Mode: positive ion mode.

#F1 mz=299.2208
[[69.0701, 29] (C5H9+), [71.0857, 100] (C5H11+), [81.0697, 41] (C6H9+), [83.0856, 31] (C6H11+), [95.0854, 54] (C7H11+), [97.1010, 30] (C7H13+), [99.0803, 100] (C6H11O+), [109.1009, 50] (C8H13+), [133.1011, 26] (C10H13+), [189.1640, 29]]
What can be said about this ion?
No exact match. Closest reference: MG 12:0 ([M+H-H2O]+ 257.2111), shifted by +42.0106 (+C2H2O). That gives C17H31O4+. The scaffold is a hypothesis. Elutes at 5.3 min.

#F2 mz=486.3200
[[93.0699, 6] (C7H9+), [95.0856, 6] (C7H11+), [99.0438, 7] (C5H7O2+), [107.0854, 11] (C8H11+), [109.1014, 6] (C8H13+), [125.0960, 16] (C8H13O+), [127.1118, 6] (C8H15O+), [133.1012, 6] (C10H13+), [149.0965, 12] (C10H13O+), [486.3220, 100] (C29H44NO5+ precursor)]
What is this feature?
The ion is C29H44NO5+. Elutes at 5.1 min.

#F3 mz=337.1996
[[81.0699, 13] (C6H9+), [93.0700, 14] (C7H9+), [95.0855, 16] (C7H11+), [99.0442, 14] (C5H7O2+), [107.0855, 15] (C8H11+), [109.0647, 17] (C7H9O+), [109.1010, 8] (C8H13+), [123.0803, 14] (C8H11O+), [165.0906, 11] (C10H13O2+), [337.1989, 100] (C19H29O5+ precursor)]
What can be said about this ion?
Ion formula probably C19H29O5+. Another ion of the same compound would help confirm this. Elutes at 4.4 min.

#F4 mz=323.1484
[[81.0700, 12] (C6H9+), [99.0804, 12] (C6H11O+), [109.0648, 12] (C7H9O+), [123.0803, 11] (C8H11O+), [151.1114, 11] (C10H15O+), [153.0909, 25] (C9H13O2+), [161.0594, 13] (C10H9O2+), [221.0808, 100] (C12H13O4+), [277.1430, 35] (C16H21O4+ (CH2O2 lost)), [323.1475, 23] (C17H23O6+ precursor)]
What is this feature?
C17H23O6+; most likely C17H22O6 as [M+H]+. No structure assigned. Elutes at 5.2 min.

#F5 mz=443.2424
[[81.0336, 14] (C5H5O+), [95.0491, 100] (C6H7O+), [99.0440, 32] (C5H7O2+), [107.0857, 19] (C8H11+), [119.0853, 16] (C9H11+), [121.1010, 14] (C9H13+), [133.1013, 14] (C10H13+), [389.2107, 24] (C26H29O3+ (3 H2O lost)), [407.2210, 19] (C26H31O4+ (2 H2O lost)), [443.2414, 26] (C26H35O6+ precursor)]
What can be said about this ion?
The ion is C26H35O6+. Elutes at 4.9 min.

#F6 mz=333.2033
[[81.0700, 5] (C6H9+), [93.0700, 9] (C7H9+), [95.0857, 8] (C7H11+), [109.0646, 9] (C7H9O+), [111.0804, 8] (C7H11O+), [121.0649, 5] (C8H9O+), [149.0960, 5] (C10H13O+), [159.1169, 5] (C12H15+), [163.1117, 8] (C11H15O+), [333.2036, 100] (C18H30NaO4+ precursor)]
Which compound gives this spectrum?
The ion is C18H30NaO4+. Another ion of the same compound would help confirm this. Elutes at 5.2 min.

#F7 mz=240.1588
[[86.0601, 11] (C4H8NO+), [87.0442, 19] (C4H7O2+), [109.1012, 10] (C8H13+), [137.0960, 12] (C9H13O+), [153.0907, 12] (C9H13O2+ (C4H9NO lost)), [154.1226, 70] (C9H16NO+ (C4H6O2 lost)), [166.0865, 10] (C9H12NO2+ (C4H10O lost)), [194.1539, 32] (C12H20NO+ (CH2O2 lost)), [222.1489, 100] (C13H20NO2+ (H2O lost)), [240.1596, 45] (C13H22NO3+ precursor)]
Which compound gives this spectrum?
C13H22NO3+; most likely C13H21NO3 as [M+H]+. No structure assigned. Elutes at 4.5 min.

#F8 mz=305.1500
[[95.0491, 7] (C6H7O+), [119.0856, 6] (C9H11+), [161.0959, 7] (C11H13O+), [180.1022, 8] (C10H14NO2+), [200.1069, 8] (C13H14NO+), [214.1225, 7] (C14H16NO+ (C2H5NO3 lost)), [242.1176, 11] (C15H16NO2+ (CH5NO2 lost)), [243.1488, 6] (C15H19N2O+ (CH2O3 lost)), [245.1285, 63] (C14H17N2O2+ (C2H4O2 lost)), [287.1382, 100] (C16H19N2O3+ (H2O lost))]
Best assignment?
C16H21N2O4+; most likely C16H20N2O4 as [M+H]+. No structure assigned. Elutes at 4.6 min.
Candidates for C16H20N2O4 [M+H]+, with the chance of each: CCC1=C(C=C2NC(=O)C(CCC(=O)O)=C2C)NC(=O)C1C 9%; CCC1C(=O)NC(C=C2NC(=O)C(CCC(=O)O)=C2C)=C1C 9%; not listed 82%

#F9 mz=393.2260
[[71.0496, 28] (C4H7O+), [95.0855, 29] (C7H11+), [99.0440, 33] (C5H7O2+), [107.0856, 31] (C8H11+), [109.0647, 28] (C7H9O+), [123.0804, 38] (C8H11O+), [125.0962, 29] (C8H13O+), [149.0961, 28] (C10H13O+), [163.1120, 28] (C11H15O+), [393.2247, 100] (C22H33O6+ precursor)]
Annotation?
The ion is C22H33O6+. Elutes at 4.9 min.

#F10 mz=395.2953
[[81.0700, 31] (C6H9+), [95.0856, 34] (C7H11+), [125.0962, 39] (C8H13O+), [143.0854, 56] (C11H11+), [145.1010, 43] (C11H13+), [169.1007, 37] (C13H13+), [225.1639, 44] (C17H21+), [251.1819, 28], [313.2138, 36], [395.2942, 100] (C27H39O2+ precursor)]
Annotation?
The ion is C27H39O2+. Likely class: Steroids and steroid derivatives. Elutes at 5.5 min.

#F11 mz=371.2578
[[145.1010, 30] (C11H13+), [147.1167, 87] (C11H15+), [165.1273, 10] (C11H17O+), [199.1480, 12] (C15H19+), [213.1637, 10] (C16H21+), [307.2413, 14] (C23H31+ (CH2O2 + H2O lost)), [325.2521, 100] (C23H33O+ (CH2O2 lost)), [326.2551, 14], [353.2475, 17] (C24H33O2+ (H2O lost)), [371.2583, 43] (C24H35O3+ precursor)]
Which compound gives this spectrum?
The ion is C24H35O3+. Elutes at 5.5 min.

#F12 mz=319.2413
[[81.0700, 10] (C6H9+), [95.0854, 10] (C7H11+), [119.0856, 7] (C9H11+), [171.1168, 8] (C13H15+), [209.1324, 11] (C16H17+), [211.1482, 9] (C16H19+), [223.1475, 9] (C17H19+ (C7H12 lost)), [225.1640, 8] (C17H21+ (C7H10 lost)), [263.1790, 8] (C20H23+ (C4H8 lost)), [319.2419, 100] (C24H31+ precursor)]
Which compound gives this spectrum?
The ion is C24H31+. Elutes at 5.4 min.

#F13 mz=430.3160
[[81.0699, 34] (C6H9+), [95.0855, 32] (C7H11+), [97.1011, 31] (C7H13+), [107.0856, 33] (C8H11+), [109.1012, 27] (C8H13+), [125.0960, 100] (C8H13O+), [127.1118, 24] (C8H15O+), [133.1010, 24] (C10H13+), [149.0962, 31] (C10H13O+), [377.2694, 28] (C23H37O4+ (2 H2O + NH3 lost))]
Which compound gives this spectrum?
C23H44NO6+; most likely C23H40O6 as [M+NH4]+. No structure assigned. Elutes at 4.9 min.

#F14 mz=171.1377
[[55.0547, 69] (C4H7+), [72.0446, 14], [79.0544, 14] (C6H7+ (C4H12O2 lost)), [83.0856, 52] (C6H11+ (C4H8O2 lost)), [89.0710, 22], [97.1011, 100] (C7H13+ (C3H6O2 lost)), [107.0855, 21] (C8H11+ (C2H8O2 lost)), [125.0961, 41] (C8H13O+ (C2H6O lost)), [143.0853, 20], [156.0936, 21]]
What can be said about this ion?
The ion is C10H19O2+. Elutes at 4.6 min.

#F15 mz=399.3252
[[67.0545, 41] (C5H7+), [81.0699, 37] (C6H9+), [95.0854, 35] (C7H11+), [97.1012, 42] (C7H13+), [107.0855, 33] (C8H11+), [109.1012, 100] (C8H13+), [125.0959, 51] (C8H13O+), [133.1011, 37] (C10H13+), [227.1269, 19], [381.3165, 31]]
Best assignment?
The ion is C27H43O2+. Likely class: Steroids and steroid derivatives. Elutes at 5.4 min.

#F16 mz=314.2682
[[67.0545, 15] (C5H7+), [69.0701, 11] (C5H9+), [71.0858, 11] (C5H11+), [81.0700, 19] (C6H9+), [95.0854, 19] (C7H11+), [125.0961, 12] (C8H13O+), [172.1329, 11] (C9H18NO2+), [278.2471, 13] (C18H32NO+ (2 H2O lost)), [296.2575, 75] (C18H34NO2+ (H2O lost)), [314.2679, 100] (C18H36NO3+ precursor)]
Which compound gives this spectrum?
The ion is C18H36NO3+. Elutes at 4.6 min.

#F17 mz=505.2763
[[93.0698, 10] (C7H9+), [95.0855, 8] (C7H11+), [107.0854, 14] (C8H11+), [109.1009, 11] (C8H13+), [125.0958, 14] (C8H13O+), [127.1114, 10] (C8H15O+), [133.1010, 9] (C10H13+), [155.1070, 10] (C9H15O2+), [317.1722, 100] (C17H26NaO4+), [505.2760, 33] (C26H42NaO8+ precursor)]
What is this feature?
C26H42NaO8+; most likely C26H42O8 as [M+Na]+. No structure assigned. Elutes at 5.5 min.

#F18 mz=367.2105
[[93.0699, 30] (C7H9+), [95.0853, 31] (C7H11+), [99.0439, 36] (C5H7O2+), [107.0855, 34] (C8H11+), [109.1012, 25] (C8H13+), [125.0962, 24] (C8H13O+), [133.1011, 34] (C10H13+), [149.0958, 31] (C10H13O+), [275.2001, 58] (C18H27O2+ (C2H4O4 lost)), [367.2091, 100] (C20H31O6+ precursor)]
Annotation?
The ion is C20H31O6+. Another ion of the same compound would help confirm this. Elutes at 4.5 min.

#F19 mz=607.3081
[[148.0763, 8] (C9H10NO+), [166.0863, 23] (C9H12NO2+), [180.1017, 15] (C10H14NO2+), [291.1700, 4], [301.1541, 100] (C17H21N2O3+), [302.1574, 15], [303.1690, 7] (C17H23N2O3+)]
What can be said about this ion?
The ion is C33H43N4O7+. Elutes at 4.5 min.

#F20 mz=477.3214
[[59.0496, 30] (C3H7O+), [71.0495, 34] (C4H7O+), [81.0698, 32] (C6H9+), [95.0854, 30] (C7H11+), [99.0441, 55] (C5H7O2+), [107.0856, 43] (C8H11+), [109.1011, 40] (C8H13+), [123.0800, 29] (C8H11O+), [125.0962, 100] (C8H13O+), [183.1018, 31] (C10H15O3+)]
Identity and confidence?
The ion is C28H45O6+. Elutes at 4.9 min.

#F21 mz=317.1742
[[81.0699, 10] (C6H9+), [109.1008, 8] (C8H13+), [123.0800, 8] (C8H11O+), [133.0644, 17] (C9H9O+), [147.1164, 5] (C11H15+), [151.0755, 12] (C9H11O2+), [161.0961, 8] (C11H13O+), [179.0702, 100] (C10H11O3+), [219.1015, 26] (C13H15O3+ (C6H10O lost)), [317.1743, 90] (C19H25O4+ precursor)]
What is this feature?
The ion is C19H25O4+. Elutes at 5.3 min.

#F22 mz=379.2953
[[67.0545, 16] (C5H7+), [72.0810, 57] (C4H10N+), [81.0700, 18] (C6H9+), [127.1116, 19] (C8H15O+), [155.1067, 14] (C9H15O2+), [175.0755, 15] (C11H11O2+), [245.1902, 15] (C17H25O+), [344.2583, 50] (C22H34NO2+ (H2O + NH3 lost)), [361.2845, 100] (C22H37N2O2+ (H2O lost)), [379.2916, 21] (C22H39N2O3+ precursor)]
What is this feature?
C22H39N2O3+; most likely C22H38N2O3 as [M+H]+. No structure assigned. Elutes at 4.6 min.

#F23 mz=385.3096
[[81.0700, 39] (C6H9+), [83.0856, 28] (C6H11+), [93.0699, 30] (C7H9+), [95.0854, 41] (C7H11+), [107.0853, 37] (C8H11+), [109.1010, 29] (C8H13+), [123.1166, 40] (C9H15+), [133.1011, 27] (C10H13+), [145.1010, 28] (C11H13+), [385.3087, 100] (C26H41O2+ precursor)]
Best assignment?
The ion is C26H41O2+. Elutes at 4.8 min.

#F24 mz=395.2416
[[69.0338, 27] (C4H5O+), [81.0700, 26] (C6H9+), [93.0698, 27] (C7H9+), [95.0854, 25] (C7H11+), [107.0854, 37] (C8H11+), [109.1012, 39] (C8H13+), [125.0960, 100] (C8H13O+), [127.1116, 27] (C8H15O+), [133.1011, 43] (C10H13+), [395.2415, 84] (C22H35O6+ precursor)]
Which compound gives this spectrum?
Ion formula probably C22H35O6+. Another ion of the same compound would help confirm this. Elutes at 4.8 min.

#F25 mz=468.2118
[[95.0855, 24] (C7H11+), [99.0439, 21] (C5H7O2+), [107.0855, 27] (C8H11+), [123.0804, 12] (C8H11O+), [125.0961, 27] (C8H13O+), [251.1255, 29] (C12H17N3O3+•), [287.1378, 26] (C16H19N2O3+), [299.1377, 42] (C17H19N2O3+), [408.1920, 58] (C23H26N3O4+ (C2H4O2 lost)), [468.2101, 100] (C25H30N3O6+ precursor)]
Annotation?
Ion formula probably C25H30N3O6+. Elutes at 4.4 min.

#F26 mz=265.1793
[[67.0545, 32] (C5H7+), [81.0700, 41] (C6H9+), [93.0699, 28] (C7H9+), [95.0855, 55] (C7H11+), [107.0852, 30] (C8H11+), [109.1010, 30] (C8H13+), [121.1012, 23] (C9H13+), [139.0753, 100] (C8H11O2+), [153.0911, 52] (C9H13O2+), [265.1789, 45] (C16H25O3+ precursor)]
Best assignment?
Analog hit: 4,4a-Dimethyl-6-prop-1-en-2-yl-1,3,4,5,6,7-hexahydronaphthalen-2-one | C=C(C)C1CC=C2CC(=O)CC(C)C2(C)C1 | [M+H]+ | delta +46.0055 | +CH2O2. That gives C16H24O3 ([M+H]+). The formula is firmer than the structure. Elutes at 4.6 min.

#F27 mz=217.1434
[[55.0547, 70] (C4H7+), [57.0339, 27] (C3H5O+), [79.0544, 37] (C6H7+), [81.0701, 29] (C6H9+), [83.0856, 42] (C6H11+), [97.1012, 100] (C7H13+), [107.0855, 48] (C8H11+), [125.0961, 57] (C8H13O+ (C3H8O3 lost)), [159.1165, 32], [217.1434, 75] (C11H21O4+ precursor)]
Best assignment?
The ion is C11H21O4+. Elutes at 4.4 min.

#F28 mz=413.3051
[[81.0700, 67] (C6H9+), [83.0856, 50] (C6H11+), [97.1012, 100] (C7H13+), [107.0855, 40] (C8H11+), [123.1166, 81] (C9H15+), [125.0960, 91] (C8H13O+), [133.1012, 48] (C10H13+), [189.1118, 47], [395.2945, 91] (C27H39O2+ (H2O lost)), [413.3050, 45] (C27H41O3+ precursor)]
Which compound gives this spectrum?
The ion is C27H41O3+. Elutes at 5.0 min.

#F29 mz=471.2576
[[81.0701, 23] (C6H9+), [107.0854, 38] (C8H11+), [121.1010, 26] (C9H13+), [125.0960, 48] (C8H13O+), [127.1115, 20] (C8H15O+), [135.1171, 29] (C10H15+), [163.1116, 43] (C11H15O+), [189.1117, 22] (C9H17O4+), [227.1276, 100] (C12H19O4+), [245.1389, 27] (C12H21O5+)]
Which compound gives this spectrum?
Ion formula probably C24H39O9+. Elutes at 5.1 min.

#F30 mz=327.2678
[[81.0700, 17] (C6H9+), [107.0856, 24] (C8H11+), [147.1167, 25] (C11H15+), [149.1326, 18] (C11H17+), [159.1170, 15] (C12H15+), [161.1322, 19] (C12H17+), [201.1637, 19] (C15H21+), [215.1794, 100] (C16H23+), [309.2570, 36] (C23H33+ (H2O lost)), [327.2672, 89] (C23H35O+ precursor)]
What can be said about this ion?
The ion is C23H35O+. Likely class: Steroids and steroid derivatives. Elutes at 5.1 min.
Candidates for C23H34O [M+H]+, with the chance of each: C=C1C=CCC23CCC4C(CCC5CC(O)CCC54C)C2CCC13 7%; C#CC(C)C1CCC2C3CC=C4CC(O)CCC4(C)C3CCC12C 6%; CC1CC(O)CC2CCC3=C4CCC5CCCCC5C4=CCC3C12 3%; not listed 84%

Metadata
Organism or sample type: Homo sapiens
Acquired on: Q Exactive
Sample: method: C18 reverse phase, positive mode, Q Exactive; material: stool; treatment: sleep restriction/sleep loss; time: visit 2; extract: ethanol-water (9:1)
Title: ONR Primary - Stool
